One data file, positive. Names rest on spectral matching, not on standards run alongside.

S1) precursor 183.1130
69.0704 3
70.0656 100 C4H8N+ loss of C5H7NO2
83.0494 4
86.0966 10 C5H12N+ loss of C4H3NO2
87.0441 2
99.0919 3
101.0711 4 C4H9N2O+ loss of C5H6O
114.0915 5 C6H12NO+ loss of C3H3NO
127.0867 12 C6H11N2O+ loss of C3H4O
127.1234 5 C7H15N2+ loss of C2O2
137.0709 8 C7H9N2O+ loss of C2H6O
138.0918 4 C8H12NO+ loss of CH3NO
138.1279 19
155.1181 26 C8H15N2O+ loss of CO
155.1543 4
165.0661 6
183.1132 76 C9H15N2O2+ (precursor)
Result: Ion formula C9H15N2O2+; adduct and structure open. Estimated probability 0.97. Observed at 156 s.

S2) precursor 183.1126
67.0546 1 C5H7+ loss of C4H8N2O2
69.0702 3 C5H9+ loss of C4H6N2O2
70.0655 2 C4H8N+ loss of C5H7NO2
84.0445 1 C4H6NO+ loss of C5H9NO
84.0810 20 C5H10N+ loss of C4H5NO2
100.0394 18 C4H6NO2+ loss of C5H9N
110.0966 2 C7H12N+ loss of C2H3NO2
111.0918 8 C6H11N2+ loss of C3H4O2
112.0394 3 C5H6NO2+ loss of C4H9N
115.0503 4 C4H7N2O2+ loss of C5H8
120.0808 1 C8H10N+ loss of CH5NO2
122.0965 2 C8H12N+ loss of CH3NO2
127.0503 3 C5H7N2O2+ loss of C4H8
130.0497 1
137.1074 3 C8H13N2+ loss of CH2O2
138.0914 5 C8H12NO+ loss of CH3NO
140.0706 2 C7H10NO2+ loss of C2H5N
154.0864 19 C8H12NO2+ loss of CH3N
155.1180 2 C8H15N2O+ loss of CO
156.1019 1 C8H14NO2+ loss of HCN
165.1024 22 C9H13N2O+ loss of H2O
183.1130 100 C9H15N2O2+ (precursor)
Result: Ion formula C9H15N2O2+; adduct and structure open. Estimated probability 0.98. Observed at 179 s.

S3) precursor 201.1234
56.0500 4 C3H6N+ loss of C6H11NO3
57.0704 6 C4H9+ loss of C5H8N2O3
67.0546 8 C5H7+ loss of C4H10N2O3
69.0702 5 C5H9+ loss of C4H8N2O3
72.0447 4 C3H6NO+ loss of C6H11NO2
84.0445 11 C4H6NO+ loss of C5H11NO2
84.0809 54 C5H10N+ loss of C4H7NO3
100.0394 100 C4H6NO2+ loss of C5H11NO
102.0914 11 C5H12NO+ loss of C4H5NO2
112.0394 18 C5H6NO2+ loss of C4H11NO
120.0809 5 C8H10N+ loss of CH7NO3
122.0964 8 C8H12N+ loss of CH5NO3
130.0500 9 C5H8NO3+ loss of C4H9N
137.1074 16 C8H13N2+ loss of CH2O2 + H2O
138.0914 15 C8H12NO+ loss of CH5NO2
140.0707 10 C7H10NO2+ loss of C2H7NO
154.0864 20 C8H12NO2+ loss of CH5NO
165.1024 20 C9H13N2O+ loss of 2 H2O
168.1020 9
173.0429 8
191.0341 4
201.1234 69 C9H17N2O3+ (precursor)
Result: Ion formula C9H17N2O3+; adduct and structure open. Estimated probability 0.99. Observed at 223 s.

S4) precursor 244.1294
70.0655 100 C4H8N+ loss of C6H10N2O4
84.0445 2
101.0710 2
130.0500 18 C5H8NO3+ loss of C5H10N2O
147.0766 49 C5H11N2O3+ loss of C5H7NO
227.1030 8 C10H15N2O4+ loss of NH3
244.1295 38 C10H18N3O4+ (precursor)
Result: Ion formula C10H18N3O4+; adduct and structure open. Class: Carboxylic acids and derivatives. Estimated probability 1.00. Observed at 252 s.

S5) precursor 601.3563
70.0655 14 C4H8N+
84.0810 63 C5H10N+
85.0889 3
86.0966 3 C5H12N+
100.0394 29 C4H6NO2+
102.0914 31 C5H12NO+
112.0395 6 C5H6NO2+
122.0967 3 C8H12N+
137.1077 8 C8H13N2+
138.0915 11 C8H12NO+
140.0710 4 C7H10NO2+
154.0864 17 C8H12NO2+
165.1025 21 C9H13N2O+
166.0865 10 C9H12NO2+
168.1021 6 C9H14NO2+
183.1131 20 C9H15N2O2+
184.0968 5 C9H14NO3+
201.1235 100 C9H17N2O3+
283.1296 10
369.1973 4
401.2402 34 C18H33N4O6+
601.3575 13 C27H49N6O9+ (precursor)
Result: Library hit: deferrioxamine E; C27H48N6O9; [M+H]+; O=C1CCC(=O)N(O)CCCCCNC(=O)CCC(=O)N(O)CCCCCNC(=O)CCC(=O)N(O)CCCCCN1. Belongs to Phenylpropanoids and polyketides / Macrolactams. Observed at 265 s.

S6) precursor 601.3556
70.0656 14 C4H8N+
84.0810 73 C5H10N+
85.0889 5
100.0394 34 C4H6NO2+
102.0915 37 C5H12NO+
112.0396 6 C5H6NO2+
120.0812 4 C8H10N+
122.0972 3 C8H12N+
137.1073 8 C8H13N2+
138.0912 10 C8H12NO+
140.0714 4 C7H10NO2+
154.0865 19 C8H12NO2+
165.1024 22 C9H13N2O+
166.0865 13 C9H12NO2+
168.1022 7 C9H14NO2+
183.1130 21 C9H15N2O2+
184.0974 5 C9H14NO3+
201.1236 100 C9H17N2O3+
283.1295 11 C13H19N2O5+
301.1409 4 C14H17N6O2+
401.2402 39 C18H33N4O6+
601.3561 13 C27H49N6O9+ (precursor)
Result: Neutral formula C27H48N6O9 ([M+H]+); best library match deferrioxamine E, SMILES O=C1CCC(=O)N(O)CCCCCNC(=O)CCC(=O)N(O)CCCCCNC(=O)CCC(=O)N(O)CCCCCN1. (Phenylpropanoids and polyketides > Macrolactams). Observed at 287 s.

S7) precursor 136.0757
91.0543 100 C7H7+ loss of CH3NO
94.0733 2
107.0493 3
108.0891 3
109.0648 3
118.0653 5 C8H8N+ loss of H2O
119.0493 60 C8H7O+ loss of NH3
136.0759 73 C8H10NO+ (precursor)
Result: Ion formula C8H10NO+; adduct and structure open. Possibly formed in the source. Estimated probability 1.00. Observed at 298 s.

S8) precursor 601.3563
70.0656 5 C4H8N+
84.0810 65 C5H10N+
86.0969 3 C5H12N+
100.0394 31 C4H6NO2+
102.0915 34 C5H12NO+
112.0398 4 C5H6NO2+
122.0971 3 C8H12N+
137.1076 10 C8H13N2+
138.0916 11 C8H12NO+
140.0711 3 C7H10NO2+
154.0864 18 C8H12NO2+
165.1025 23 C9H13N2O+
166.0864 11 C9H12NO2+
168.1020 6 C9H14NO2+
183.1131 20 C9H15N2O2+
184.0969 7 C9H14NO3+
201.1236 100 C9H17N2O3+
219.1349 2
283.1292 9 C13H19N2O5+
301.1407 4
401.2401 32 C18H33N4O6+
601.3596 12 C27H49N6O9+ (precursor)
Result: deferrioxamine E, C27H48N6O9, [M+H]+, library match (level 2). SMILES O=C1CCC(=O)N(O)CCCCCNC(=O)CCC(=O)N(O)CCCCCNC(=O)CCC(=O)N(O)CCCCCN1. Class: Macrolactams. Observed at 309 s.

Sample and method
Source given for the study: Bacteria
Instrument: Q Exactive
Preparation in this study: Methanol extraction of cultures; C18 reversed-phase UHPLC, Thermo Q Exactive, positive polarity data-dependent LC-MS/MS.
Strain: JB182
Dataset: Cheese culture extracts 20190516
